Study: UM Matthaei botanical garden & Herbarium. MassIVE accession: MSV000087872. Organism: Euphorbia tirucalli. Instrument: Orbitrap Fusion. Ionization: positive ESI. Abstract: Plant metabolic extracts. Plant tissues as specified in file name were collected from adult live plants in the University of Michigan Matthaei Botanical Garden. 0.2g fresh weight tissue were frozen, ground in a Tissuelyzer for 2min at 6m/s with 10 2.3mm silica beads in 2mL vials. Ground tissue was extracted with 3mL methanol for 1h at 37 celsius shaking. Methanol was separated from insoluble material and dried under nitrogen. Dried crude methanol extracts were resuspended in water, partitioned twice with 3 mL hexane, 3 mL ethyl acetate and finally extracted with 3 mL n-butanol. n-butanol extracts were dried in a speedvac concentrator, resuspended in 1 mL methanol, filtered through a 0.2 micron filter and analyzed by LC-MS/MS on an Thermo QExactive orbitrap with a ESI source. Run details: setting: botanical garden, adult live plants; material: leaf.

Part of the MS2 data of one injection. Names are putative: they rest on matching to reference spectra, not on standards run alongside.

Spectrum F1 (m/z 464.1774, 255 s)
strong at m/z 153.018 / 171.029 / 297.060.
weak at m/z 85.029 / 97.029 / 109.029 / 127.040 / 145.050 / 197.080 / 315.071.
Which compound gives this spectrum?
C19H30NO12+; most likely C19H26O12 as [M+NH4]+. No structure assigned. Confidence 0.95.
Peak formulas, by exact mass: m/z 97.029 C5H5O2+; m/z 153.018 C7H5O4+; m/z 171.029 C7H7O5+; m/z 315.071 C13H15O9+

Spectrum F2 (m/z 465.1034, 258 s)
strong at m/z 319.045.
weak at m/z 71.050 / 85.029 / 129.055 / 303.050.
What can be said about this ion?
Myricitrin, C21H20O12, [M+H]+, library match (level 2). SMILES CC1OC(Oc2c(-c3cc(O)c(O)c(O)c3)oc3cc(O)cc(O)c3c2=O)C(O)C(O)C1O Stereochemistry is not determined. Belongs to Phenylpropanoids and polyketides / Flavonoids.
Peak formulas, by exact mass: m/z 71.050 C4H7O+; m/z 85.029 C4H5O2+; m/z 129.055 C6H9O3+; m/z 303.050 C15H11O7+; m/z 319.045 C15H11O8+

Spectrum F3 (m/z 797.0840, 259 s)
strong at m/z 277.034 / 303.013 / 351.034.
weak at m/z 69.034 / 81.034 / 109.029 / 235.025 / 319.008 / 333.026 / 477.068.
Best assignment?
Ion formula C35H25O22+; adduct and structure open. Class: Tannins. Confidence 0.96.
Peak formulas, by exact mass: m/z 69.034 C4H5O+; m/z 81.034 C5H5O+; m/z 109.029 C6H5O2+; m/z 235.025 C11H7O6+; m/z 277.034 C13H9O7+; m/z 333.026 C15H9O9+; m/z 351.034 C15H11O10+; m/z 477.068 C21H17O13+

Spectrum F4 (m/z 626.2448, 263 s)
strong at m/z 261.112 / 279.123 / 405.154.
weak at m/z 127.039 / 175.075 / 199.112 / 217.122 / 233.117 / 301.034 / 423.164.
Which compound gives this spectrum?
C29H40NO14+; most likely C29H36O14 as [M+NH4]+. No structure assigned. Confidence 0.96.
Peak formulas, by exact mass: m/z 175.075 C11H11O2+; m/z 199.112 C14H15O+; m/z 217.122 C14H17O2+; m/z 233.117 C14H17O3+; m/z 261.112 C15H17O4+; m/z 279.123 C15H19O5+; m/z 301.034 C15H9O7+; m/z 405.154 C21H25O8+; m/z 423.164 C21H27O9+

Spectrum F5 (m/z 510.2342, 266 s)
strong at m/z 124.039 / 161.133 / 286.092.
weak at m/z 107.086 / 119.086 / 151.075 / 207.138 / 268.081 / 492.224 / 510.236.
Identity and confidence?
Tentative composition C25H36NO10+. Confidence 0.64.
Peak formulas, by exact mass: m/z 107.086 C8H11+; m/z 119.086 C9H11+; m/z 124.039 C6H6NO2+; m/z 151.075 C9H11O2+; m/z 161.133 C12H17+; m/z 207.138 C13H19O2+; m/z 268.081 C12H14NO6+; m/z 286.092 C12H16NO7+; m/z 492.224 C25H34NO9+ (H2O lost); m/z 510.236 C25H36NO10+ precursor

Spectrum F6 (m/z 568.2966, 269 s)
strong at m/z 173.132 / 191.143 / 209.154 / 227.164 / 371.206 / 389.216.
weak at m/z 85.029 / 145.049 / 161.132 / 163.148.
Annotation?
C25H46NO13+; most likely C25H42O13 as [M+NH4]+. No structure assigned. Confidence 0.97.
Peak formulas, by exact mass: m/z 85.029 C4H5O2+; m/z 145.049 C6H9O4+; m/z 161.132 C12H17+; m/z 163.148 C12H19+; m/z 173.132 C13H17+; m/z 191.143 C13H19O+; m/z 209.154 C13H21O2+; m/z 227.164 C13H23O3+; m/z 371.206 C19H31O7+; m/z 389.216 C19H33O8+

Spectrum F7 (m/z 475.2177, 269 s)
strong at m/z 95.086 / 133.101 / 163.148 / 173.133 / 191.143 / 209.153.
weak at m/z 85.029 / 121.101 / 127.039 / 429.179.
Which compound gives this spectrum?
C22H35O11+; most likely C22H34O11 as [M+H]+. No structure assigned. Confidence 0.93.
Peak formulas, by exact mass: m/z 85.029 C4H5O2+; m/z 95.086 C7H11+; m/z 121.101 C9H13+; m/z 133.101 C10H13+; m/z 163.148 C12H19+; m/z 173.133 C13H17+; m/z 191.143 C13H19O+; m/z 209.153 C13H21O2+; m/z 429.179 C20H29O10+ (C2H6O lost)

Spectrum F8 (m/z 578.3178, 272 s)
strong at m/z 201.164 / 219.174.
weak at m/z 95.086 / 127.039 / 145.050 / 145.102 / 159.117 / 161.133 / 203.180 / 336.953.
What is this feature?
C27H48NO12+; most likely C27H44O12 as [M+NH4]+. No structure assigned. Confidence 0.94.
Peak formulas, by exact mass: m/z 95.086 C7H11+; m/z 145.050 C6H9O4+; m/z 145.102 C11H13+; m/z 159.117 C12H15+; m/z 161.133 C12H17+; m/z 201.164 C15H21+; m/z 203.180 C15H23+; m/z 219.174 C15H23O+

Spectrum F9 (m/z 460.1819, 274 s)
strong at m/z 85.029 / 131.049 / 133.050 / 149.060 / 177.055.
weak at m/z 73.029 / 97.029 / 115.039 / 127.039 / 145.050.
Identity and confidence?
C20H30NO11+; most likely C20H26O11 as [M+NH4]+. No structure assigned. Confidence 0.98.
Peak formulas, by exact mass: m/z 73.029 C3H5O2+; m/z 85.029 C4H5O2+; m/z 97.029 C5H5O2+; m/z 115.039 C5H7O3+; m/z 131.049 C9H7O+; m/z 133.050 C5H9O4+; m/z 145.050 C6H9O4+; m/z 149.060 C9H9O2+; m/z 177.055 C10H9O3+
Ranked candidates for C20H26O11 [M+NH4]+: 0.49 O=C(C=Cc1ccccc1)OC1OC(COC2OCC(O)C(O)C2O)C(O)C(O)C1O; 0.05 1-O-E-Cinnamoyl-(6-arabinosylglucose), O=C(C=Cc1ccccc1)OC1OC(COC2OC(CO)C(O)C2O)C(O)C(O)C1O; 0.46 other

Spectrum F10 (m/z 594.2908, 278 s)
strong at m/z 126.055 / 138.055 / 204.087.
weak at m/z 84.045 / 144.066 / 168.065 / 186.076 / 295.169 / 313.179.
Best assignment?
Ion formula C30H44NO11+; adduct and structure open. Confidence 0.96.
Peak formulas, by exact mass: m/z 84.045 C4H6NO+; m/z 126.055 C6H8NO2+; m/z 138.055 C7H8NO2+; m/z 144.066 C6H10NO3+; m/z 168.065 C8H10NO3+; m/z 186.076 C8H12NO4+; m/z 204.087 C8H14NO5+; m/z 295.169 C20H23O2+; m/z 313.179 C20H25O3+

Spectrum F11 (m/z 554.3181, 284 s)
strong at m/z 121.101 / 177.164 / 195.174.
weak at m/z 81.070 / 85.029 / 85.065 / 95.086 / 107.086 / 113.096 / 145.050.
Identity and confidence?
C25H48NO12+; most likely C25H44O12 as [M+NH4]+. No structure assigned. Confidence 0.96.
Peak formulas, by exact mass: m/z 81.070 C6H9+; m/z 85.029 C4H5O2+; m/z 85.065 C5H9O+; m/z 95.086 C7H11+; m/z 107.086 C8H11+; m/z 113.096 C7H13O+; m/z 121.101 C9H13+; m/z 145.050 C6H9O4+; m/z 177.164 C13H21+; m/z 195.174 C13H23O+

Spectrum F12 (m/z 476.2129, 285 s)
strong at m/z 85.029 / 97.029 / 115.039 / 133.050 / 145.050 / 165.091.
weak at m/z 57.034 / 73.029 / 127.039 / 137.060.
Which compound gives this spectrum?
C21H34NO11+; most likely C21H30O11 as [M+NH4]+. No structure assigned. Class: Organooxygen compounds. Confidence 1.00.
Peak formulas, by exact mass: m/z 57.034 C3H5O+; m/z 73.029 C3H5O2+; m/z 85.029 C4H5O2+; m/z 97.029 C5H5O2+; m/z 115.039 C5H7O3+; m/z 133.050 C5H9O4+; m/z 137.060 C8H9O2+; m/z 145.050 C6H9O4+; m/z 165.091 C10H13O2+
Ranked candidates for C21H30O11 [M+NH4]+: 0.44 Gein, C=CCc1ccc(OC2OC(COC3OCC(O)C(O)C3O)C(O)C(O)C2O)c(OC)c1; 0.56 other

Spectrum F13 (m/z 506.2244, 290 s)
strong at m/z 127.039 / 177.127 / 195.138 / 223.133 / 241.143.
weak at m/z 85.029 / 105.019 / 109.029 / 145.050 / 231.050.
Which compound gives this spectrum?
C22H36NO12+; most likely C22H32O12 as [M+NH4]+. No structure assigned. Confidence 0.99.
Peak formulas, by exact mass: m/z 85.029 C4H5O2+; m/z 105.019 C3H5O4+; m/z 109.029 C6H5O2+; m/z 145.050 C6H9O4+; m/z 177.127 C12H17O+; m/z 195.138 C12H19O2+; m/z 223.133 C13H19O3+; m/z 231.050 C9H11O7+; m/z 241.143 C13H21O4+

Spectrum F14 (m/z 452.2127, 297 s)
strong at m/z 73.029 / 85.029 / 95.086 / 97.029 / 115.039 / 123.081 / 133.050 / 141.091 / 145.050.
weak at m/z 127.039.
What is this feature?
C19H34NO11+; most likely C19H30O11 as [M+NH4]+. No structure assigned. Confidence 0.99.
Peak formulas, by exact mass: m/z 73.029 C3H5O2+; m/z 85.029 C4H5O2+; m/z 95.086 C7H11+; m/z 97.029 C5H5O2+; m/z 115.039 C5H7O3+; m/z 123.081 C8H11O+; m/z 133.050 C5H9O4+; m/z 141.091 C8H13O2+; m/z 145.050 C6H9O4+

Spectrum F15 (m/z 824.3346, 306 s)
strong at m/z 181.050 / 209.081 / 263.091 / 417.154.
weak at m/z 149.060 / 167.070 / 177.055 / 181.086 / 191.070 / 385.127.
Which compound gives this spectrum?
C39H54NO18+; most likely C39H50O18 as [M+NH4]+. No structure assigned. Confidence 0.98.
Peak formulas, by exact mass: m/z 149.060 C9H9O2+; m/z 167.070 C9H11O3+; m/z 177.055 C10H9O3+; m/z 181.050 C9H9O4+; m/z 181.086 C10H13O3+; m/z 209.081 C11H13O4+; m/z 263.091 C14H15O5+; m/z 385.127 C21H21O7+; m/z 417.154 C22H25O8+
Ranked candidates for C39H50O18 [M+NH4]+: 0.09 COc1cc(C2OCC3C(c4cc(OC)c(OC(CO)C(O)c5cc(OC)c(OC6OC(CO)C(O)C(O)C6O)c(OC)c5)c(OC)c4)OCC23)cc(OC)c1O; 0.07 COc1cc(C(O)C(CO)Oc2c(OC)cc(C3OCC4C(c5cc(OC)c(OC6OC(CO)C(O)C(O)C6O)c(OC)c5)OCC34)cc2OC)cc(OC)c1O; 0.84 other

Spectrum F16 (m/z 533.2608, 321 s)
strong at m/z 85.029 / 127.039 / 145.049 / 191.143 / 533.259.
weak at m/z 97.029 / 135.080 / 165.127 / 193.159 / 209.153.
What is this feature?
Ion formula C25H41O12+; adduct and structure open. Confidence 0.98.
Peak formulas, by exact mass: m/z 85.029 C4H5O2+; m/z 97.029 C5H5O2+; m/z 135.080 C9H11O+; m/z 145.049 C6H9O4+; m/z 165.127 C11H17O+; m/z 191.143 C13H19O+; m/z 193.159 C13H21O+; m/z 209.153 C13H21O2+; m/z 533.259 C25H41O12+ precursor

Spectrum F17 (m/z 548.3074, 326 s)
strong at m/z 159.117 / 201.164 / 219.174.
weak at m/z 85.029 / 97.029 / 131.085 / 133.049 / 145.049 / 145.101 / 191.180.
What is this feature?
C26H46NO11+; most likely C26H42O11 as [M+NH4]+. No structure assigned. Class: Prenol lipids. Confidence 0.95.
Peak formulas, by exact mass: m/z 85.029 C4H5O2+; m/z 97.029 C5H5O2+; m/z 131.085 C10H11+; m/z 133.049 C5H9O4+; m/z 145.049 C6H9O4+; m/z 145.101 C11H13+; m/z 159.117 C12H15+; m/z 191.180 C14H23+; m/z 201.164 C15H21+; m/z 219.174 C15H23O+

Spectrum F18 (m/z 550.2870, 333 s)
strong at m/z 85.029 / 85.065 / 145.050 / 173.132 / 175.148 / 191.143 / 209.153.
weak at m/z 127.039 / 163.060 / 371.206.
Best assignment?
C25H44NO12+; most likely C25H40O12 as [M+NH4]+. No structure assigned. Confidence 0.99.
Peak formulas, by exact mass: m/z 85.029 C4H5O2+; m/z 85.065 C5H9O+; m/z 145.050 C6H9O4+; m/z 163.060 C6H11O5+; m/z 173.132 C13H17+; m/z 175.148 C13H19+; m/z 191.143 C13H19O+; m/z 209.153 C13H21O2+; m/z 371.206 C19H31O7+
Ranked candidates for C25H40O12 [M+NH4]+: 0.13 CC(=O)C=CC1=C(C)CC(OC2OC(COC3OC(CO)C(O)C(O)C3O)C(O)C(O)C2O)CC1(C)C; 0.87 other

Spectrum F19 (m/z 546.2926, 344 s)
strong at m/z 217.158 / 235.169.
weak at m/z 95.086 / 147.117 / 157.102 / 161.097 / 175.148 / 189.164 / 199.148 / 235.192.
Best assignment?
C26H44NO11+; most likely C26H40O11 as [M+NH4]+. No structure assigned. Confidence 0.97.
Peak formulas, by exact mass: m/z 95.086 C7H11+; m/z 147.117 C11H15+; m/z 157.102 C12H13+; m/z 161.097 C11H13O+; m/z 175.148 C13H19+; m/z 189.164 C14H21+; m/z 199.148 C15H19+; m/z 217.158 C15H21O+; m/z 235.169 C15H23O2+; m/z 235.192 C12H27O4+

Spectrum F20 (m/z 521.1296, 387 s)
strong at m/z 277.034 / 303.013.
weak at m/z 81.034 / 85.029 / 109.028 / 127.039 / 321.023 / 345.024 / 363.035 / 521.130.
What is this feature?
Tentative composition C24H25O13+. Confidence 0.75.
Peak formulas, by exact mass: m/z 85.029 C4H5O2+; m/z 277.034 C13H9O7+; m/z 363.035 C16H11O10+; m/z 521.130 C24H25O13+ precursor

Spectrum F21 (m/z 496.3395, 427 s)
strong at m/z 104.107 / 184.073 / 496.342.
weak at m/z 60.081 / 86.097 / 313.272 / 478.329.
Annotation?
Level 3: LPC 16:0 | C24H50NO7P | [M+H]+.
Peak formulas, by exact mass: m/z 86.097 C5H12N+; m/z 104.107 C5H14NO+; m/z 184.073 C5H15NO4P+; m/z 478.329 C24H49NO6P+ (H2O lost); m/z 496.342 C24H51NO7P+ precursor

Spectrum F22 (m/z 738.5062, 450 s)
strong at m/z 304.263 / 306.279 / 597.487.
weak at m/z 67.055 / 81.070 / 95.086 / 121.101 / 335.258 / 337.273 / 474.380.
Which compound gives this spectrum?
Level 3: PE 36:5 | C41H72NO8P | [M+H]+. Sum composition; the individual chains are not resolved.
Peak formulas, by exact mass: m/z 67.055 C5H7+; m/z 81.070 C6H9+; m/z 95.086 C7H11+; m/z 121.101 C9H13+; m/z 304.263 C20H34NO+; m/z 306.279 C20H36NO+; m/z 335.258 C21H35O3+; m/z 337.273 C21H37O3+

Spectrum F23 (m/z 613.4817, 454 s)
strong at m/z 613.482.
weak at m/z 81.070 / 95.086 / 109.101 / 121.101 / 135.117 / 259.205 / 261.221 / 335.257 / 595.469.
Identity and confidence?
C39H65O5+; most likely C39H64O5 as [M+H]+. No structure assigned. Class: Glycerolipids. Confidence 0.98.
Peak formulas, by exact mass: m/z 81.070 C6H9+; m/z 95.086 C7H11+; m/z 109.101 C8H13+; m/z 121.101 C9H13+; m/z 135.117 C10H15+; m/z 259.205 C18H27O+; m/z 261.221 C18H29O+; m/z 335.257 C21H35O3+; m/z 613.482 C39H65O5+ precursor

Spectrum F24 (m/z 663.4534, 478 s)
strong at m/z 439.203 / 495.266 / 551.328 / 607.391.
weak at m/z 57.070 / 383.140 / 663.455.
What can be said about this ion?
C42H63O4P, seen as [M+H]+. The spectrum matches Tris(2,4-di-tert-butylphenyl)phosphate, CC(C)(C)c1ccc(OP(=O)(Oc2ccc(C(C)(C)C)cc2C(C)(C)C)Oc2ccc(C(C)(C)C)cc2C(C)(C)C)c(C(C)(C)C)c1 (MSI level 2).
Peak formulas, by exact mass: m/z 383.140 C22H24O4P+; m/z 439.203 C26H32O4P+; m/z 495.266 C30H40O4P+; m/z 551.328 C34H48O4P+; m/z 607.391 C38H56O4P+ (C4H8 lost); m/z 663.455 C42H64O4P+ precursor

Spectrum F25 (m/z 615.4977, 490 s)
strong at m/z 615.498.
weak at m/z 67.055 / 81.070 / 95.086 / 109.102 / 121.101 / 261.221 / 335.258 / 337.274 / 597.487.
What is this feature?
C39H67O5+; most likely C39H66O5 as [M+H]+. No structure assigned. Class: Glycerolipids. Confidence 0.94.
Peak formulas, by exact mass: m/z 67.055 C5H7+; m/z 81.070 C6H9+; m/z 95.086 C7H11+; m/z 109.102 C8H13+; m/z 121.101 C9H13+; m/z 261.221 C18H29O+; m/z 335.258 C21H35O3+; m/z 337.274 C21H37O3+; m/z 597.487 C39H65O4+ (H2O lost); m/z 615.498 C39H67O5+ precursor

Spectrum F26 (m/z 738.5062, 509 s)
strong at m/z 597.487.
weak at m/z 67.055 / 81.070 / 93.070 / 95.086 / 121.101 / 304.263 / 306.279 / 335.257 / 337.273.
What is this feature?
PE 36:5, C41H72NO8P, [M+H]+; phosphatidylethanolamine by its class-specific fragments. Only the total of carbons and double bonds is known.
Peak formulas, by exact mass: m/z 67.055 C5H7+; m/z 81.070 C6H9+; m/z 93.070 C7H9+; m/z 95.086 C7H11+; m/z 121.101 C9H13+; m/z 304.263 C20H34NO+; m/z 306.279 C20H36NO+
